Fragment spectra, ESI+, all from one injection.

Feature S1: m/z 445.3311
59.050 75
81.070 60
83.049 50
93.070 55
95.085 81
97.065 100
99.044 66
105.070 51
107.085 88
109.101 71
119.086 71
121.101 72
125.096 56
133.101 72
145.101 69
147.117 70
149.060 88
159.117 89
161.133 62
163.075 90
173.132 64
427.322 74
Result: Ion formula C28H45O4+; adduct and structure open. (p = 1.00). Retention time: 3.4 min.
Peaks:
59.050 = C3H7O+
81.070 = C6H9+
83.049 = C5H7O+
93.070 = C7H9+
95.085 = C7H11+
97.065 = C6H9O+
99.044 = C5H7O2+
105.070 = C8H9+
107.085 = C8H11+
109.101 = C8H13+
119.086 = C9H11+
121.101 = C9H13+
125.096 = C8H13O+
133.101 = C10H13+
145.101 = C11H13+
147.117 = C11H15+
149.060 = C9H9O2+
159.117 = C12H15+
161.133 = C12H17+
163.075 = C10H11O2+
173.132 = C13H17+
427.322 = C28H43O3+ (loss of H2O)

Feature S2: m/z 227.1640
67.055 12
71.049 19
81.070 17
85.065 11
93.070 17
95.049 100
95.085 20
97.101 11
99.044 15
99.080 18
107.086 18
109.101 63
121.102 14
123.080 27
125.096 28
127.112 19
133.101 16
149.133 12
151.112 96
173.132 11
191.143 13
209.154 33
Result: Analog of FA 18:3;O; mass difference -68.0626, -C5H8. That gives C13H22O3 ([M+H]+). The formula is firmer than the structure. Retention time: 3.4 min.
Peaks:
67.055 = C5H7+
81.070 = C6H9+
93.070 = C7H9+
95.049 = C6H7O+
95.085 = C7H11+
97.101 = C7H13+
99.080 = C6H11O+
107.086 = C8H11+
109.101 = C8H13+
121.102 = C9H13+
123.080 = C8H11O+
125.096 = C8H13O+
133.101 = C10H13+ (loss of C3H10O3)
149.133 = C11H17+ (loss of C2H6O3)
151.112 = C10H15O+ (loss of C3H8O2)
191.143 = C13H19O+ (loss of 2 H2O)
209.154 = C13H21O2+ (loss of H2O)

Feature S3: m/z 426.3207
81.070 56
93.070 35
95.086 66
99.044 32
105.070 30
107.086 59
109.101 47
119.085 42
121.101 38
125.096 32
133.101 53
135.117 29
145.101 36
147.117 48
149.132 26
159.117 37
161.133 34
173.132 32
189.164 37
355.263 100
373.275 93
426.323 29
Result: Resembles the [M+NH4]+ spectrum of 12-Ketolithocholic acid (CC(CCC(=O)O)C1CCC2C3CCC4CC(O)CCC4(C)C3CC(=O)C12C, m/z 408.3108); the precursor differs by +H2O. That gives C24H44NO5+. The formula is firmer than the structure. Retention time: 3.5 min.
Peaks:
81.070 = C6H9+
93.070 = C7H9+
95.086 = C7H11+
105.070 = C8H9+
107.086 = C8H11+
109.101 = C8H13+
119.085 = C9H11+
121.101 = C9H13+
125.096 = C8H13O+
133.101 = C10H13+
135.117 = C10H15+
145.101 = C11H13+
147.117 = C11H15+
149.132 = C11H17+
159.117 = C12H15+
161.133 = C12H17+
173.132 = C13H17+
355.263 = C24H35O2+ (loss of H9NO3)
373.275 = C24H37O3+ (loss of 2 H2O + NH3)
426.323 = precursor

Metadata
Source given for the study: environmental samples
Acquired on: Q Exactive
Study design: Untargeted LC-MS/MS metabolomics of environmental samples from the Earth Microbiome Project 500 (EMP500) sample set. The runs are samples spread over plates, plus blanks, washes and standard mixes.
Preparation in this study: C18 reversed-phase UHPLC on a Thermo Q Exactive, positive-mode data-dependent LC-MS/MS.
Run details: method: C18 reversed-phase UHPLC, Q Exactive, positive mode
Study: EMP 500 Metabolomics
MassIVE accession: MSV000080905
